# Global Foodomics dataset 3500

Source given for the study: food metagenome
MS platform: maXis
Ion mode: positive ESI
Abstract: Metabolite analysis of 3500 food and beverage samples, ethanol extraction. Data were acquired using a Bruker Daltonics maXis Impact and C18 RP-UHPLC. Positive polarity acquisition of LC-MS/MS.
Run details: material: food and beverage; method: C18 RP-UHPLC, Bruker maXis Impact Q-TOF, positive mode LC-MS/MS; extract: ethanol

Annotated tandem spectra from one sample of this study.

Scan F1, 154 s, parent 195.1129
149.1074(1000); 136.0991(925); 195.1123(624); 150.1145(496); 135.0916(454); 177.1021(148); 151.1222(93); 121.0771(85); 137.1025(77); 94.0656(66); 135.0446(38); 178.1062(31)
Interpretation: Likely formula C10H14N2O2 ([M+H]+, ion C10H15N2O2+).
Peaks:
  94.0656 = C6H8N+ (loss of C4H7NO2)
  121.0771 = C7H9N2+ (loss of C3H6O2)
  135.0916 = C8H11N2+ (loss of C2H4O2)
  136.0991 = C8H12N2+•
  149.1074 = C9H13N2+ (loss of CH2O2)
  150.1145 = C9H14N2+•
  177.1021 = C10H13N2O+ (loss of H2O)
  195.1123 = C10H15N2O2+ precursor

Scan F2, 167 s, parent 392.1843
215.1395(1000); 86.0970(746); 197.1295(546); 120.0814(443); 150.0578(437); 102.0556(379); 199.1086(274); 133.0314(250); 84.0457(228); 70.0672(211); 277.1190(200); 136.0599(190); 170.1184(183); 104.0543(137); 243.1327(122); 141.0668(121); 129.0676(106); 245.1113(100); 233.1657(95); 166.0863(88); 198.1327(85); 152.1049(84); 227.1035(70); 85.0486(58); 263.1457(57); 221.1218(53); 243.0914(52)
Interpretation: Likely formula C16H29N3O6S ([M+H]+, ion C16H30N3O6S+).
Peaks:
  86.0970 = C5H12N+
  102.0556 = C4H8NO2+
  120.0814 = C8H10N+
  133.0314 = C5H9O2S+
  136.0599 = C4H10NO4+
  141.0668 = C6H9N2O2+
  150.0578 = C5H12NO2S+
  166.0863 = C9H12NO2+
  170.1184 = C9H16NO2+
  197.1295 = C10H17N2O2+ (loss of C6H13NO4S)
  199.1086 = C9H15N2O3+ (loss of C7H15NO3S)
  215.1395 = C10H19N2O3+ (loss of C6H11NO3S)
  221.1218 = C10H21O3S+ (loss of C6H9N3O3)
  227.1035 = C10H15N2O4+ (loss of C6H15NO2S)
  233.1657 = C14H21N2O+ (loss of C2H9NO5S)
  245.1113 = C14H17N2S+ (loss of C2H13NO6)
  277.1190 = C14H17N2O4+ (loss of C2H13NO2S)

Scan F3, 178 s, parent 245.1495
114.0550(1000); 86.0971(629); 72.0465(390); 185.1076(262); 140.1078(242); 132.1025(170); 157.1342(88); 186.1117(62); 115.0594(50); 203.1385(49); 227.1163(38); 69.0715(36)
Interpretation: Likely formula C11H20N2O4 ([M+H]+, ion C11H21N2O4+). Likely class: Carboxylic acids and derivatives.
Peaks:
  86.0971 = C5H12N+ (loss of C6H9NO4)
  114.0550 = C5H8NO2+ (loss of C6H13NO2)
  132.1025 = C6H14NO2+ (loss of C5H7NO2)
  140.1078 = C8H14NO+ (loss of C3H7NO3)
  157.1342 = C8H17N2O+ (loss of C3H4O3)
  203.1385 = C9H19N2O3+ (loss of C2H2O)
Candidates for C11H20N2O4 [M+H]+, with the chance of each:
  0.41 2-(3-acetamidopropanoylamino)-4-methylpentanoic acid, CC(=O)NCCC(=O)NC(CC(C)C)C(=O)O
  0.03 2-(3-acetamidopropanoylamino)-3-methylpentanoic acid, CCC(C)C(NC(=O)CCNC(C)=O)C(=O)O (in silico)
  0.56 other

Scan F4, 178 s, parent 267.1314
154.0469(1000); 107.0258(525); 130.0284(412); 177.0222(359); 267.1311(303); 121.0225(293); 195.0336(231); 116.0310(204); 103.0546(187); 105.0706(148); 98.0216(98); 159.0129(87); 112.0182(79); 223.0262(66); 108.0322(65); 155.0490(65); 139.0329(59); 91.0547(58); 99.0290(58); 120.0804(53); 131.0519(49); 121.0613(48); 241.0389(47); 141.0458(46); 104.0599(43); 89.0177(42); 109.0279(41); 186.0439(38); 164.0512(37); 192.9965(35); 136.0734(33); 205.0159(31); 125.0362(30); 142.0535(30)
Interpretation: Likely formula C11H20N2O4 ([M+Na]+, ion C11H20N2NaO4+). Another ion of the same compound would help confirm this.
Peaks:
  91.0547 = C7H7+ (loss of C4H13N2NaO4)
  98.0216 = C2H5NNaO2+ (loss of C9H15NO2)
  103.0546 = C8H7+ (loss of C3H13N2NaO4)
  105.0706 = C8H9+ (loss of C3H11N2NaO4)
  120.0804 = C8H10N+ (loss of C3H10NNaO4)
  121.0613 = C3H9N2O3+ (loss of C8H11NaO)
  154.0469 = C5H9NNaO3+ (loss of C6H11NO)
  267.1311 = C11H20N2NaO4+ precursor

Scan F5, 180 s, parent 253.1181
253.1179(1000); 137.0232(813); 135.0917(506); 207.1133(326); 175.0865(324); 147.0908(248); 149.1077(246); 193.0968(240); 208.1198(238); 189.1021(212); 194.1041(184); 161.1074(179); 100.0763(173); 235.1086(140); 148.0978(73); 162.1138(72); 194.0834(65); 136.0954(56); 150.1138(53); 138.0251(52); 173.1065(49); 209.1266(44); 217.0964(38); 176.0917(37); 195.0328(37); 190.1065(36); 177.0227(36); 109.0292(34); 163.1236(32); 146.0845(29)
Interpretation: The ion is C12H17N2O4+.
Peaks:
  100.0763 = C5H10NO+ (loss of C7H7NO3)
  109.0292 = C6H5O2+ (loss of C6H12N2O2)
  135.0917 = C8H11N2+ (loss of C4H6O4)
  137.0232 = C7H5O3+ (loss of C5H12N2O)
  148.0978 = C6H14NO3+ (loss of C6H3NO)
  149.1077 = C9H13N2+ (loss of C3H4O4)
  161.1074 = C10H13N2+ (loss of C2H4O4)
  175.0865 = C10H11N2O+ (loss of C2H6O3)
  189.1021 = C11H13N2O+ (loss of CH2O2 + H2O)
  193.0968 = C10H13N2O2+ (loss of C2H4O2)
  207.1133 = C11H15N2O2+ (loss of CH2O2)
  235.1086 = C12H15N2O3+ (loss of H2O)
  253.1179 = C12H17N2O4+ precursor

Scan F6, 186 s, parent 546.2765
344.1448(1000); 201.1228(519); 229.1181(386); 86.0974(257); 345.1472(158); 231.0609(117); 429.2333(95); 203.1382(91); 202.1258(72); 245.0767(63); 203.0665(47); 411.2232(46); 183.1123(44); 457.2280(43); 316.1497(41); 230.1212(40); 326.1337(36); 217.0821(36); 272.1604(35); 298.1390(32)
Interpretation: Likely formula C23H39N5O10 ([M+H]+, ion C23H40N5O10+).
Peaks:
  86.0974 = C5H12N+
  183.1123 = C9H15N2O2+
  203.0665 = C7H11N2O5+
  229.1181 = C10H17N2O4+
  231.0609 = C8H11N2O6+
  245.0767 = C9H13N2O6+
  316.1497 = C13H22N3O6+
  344.1448 = C14H22N3O7+

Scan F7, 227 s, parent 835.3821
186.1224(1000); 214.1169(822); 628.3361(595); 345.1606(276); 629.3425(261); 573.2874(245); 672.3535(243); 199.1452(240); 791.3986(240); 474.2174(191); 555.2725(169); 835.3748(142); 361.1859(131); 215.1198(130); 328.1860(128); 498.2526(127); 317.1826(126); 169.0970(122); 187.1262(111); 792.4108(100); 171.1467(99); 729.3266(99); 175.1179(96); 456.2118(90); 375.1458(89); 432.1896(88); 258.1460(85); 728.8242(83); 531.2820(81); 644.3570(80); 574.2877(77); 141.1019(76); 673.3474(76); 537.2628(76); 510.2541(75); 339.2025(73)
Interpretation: Unknown.

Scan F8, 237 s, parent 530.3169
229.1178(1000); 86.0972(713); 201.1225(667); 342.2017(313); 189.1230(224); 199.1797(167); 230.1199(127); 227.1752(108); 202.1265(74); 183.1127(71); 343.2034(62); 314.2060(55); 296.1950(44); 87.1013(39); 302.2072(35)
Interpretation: Likely formula C24H43N5O8 ([M+H]+, ion C24H44N5O8+). Likely class: Polypeptides.
Peaks:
  86.0972 = C5H12N+
  183.1127 = C9H15N2O2+
  189.1230 = C8H17N2O3+
  227.1752 = C12H23N2O2+
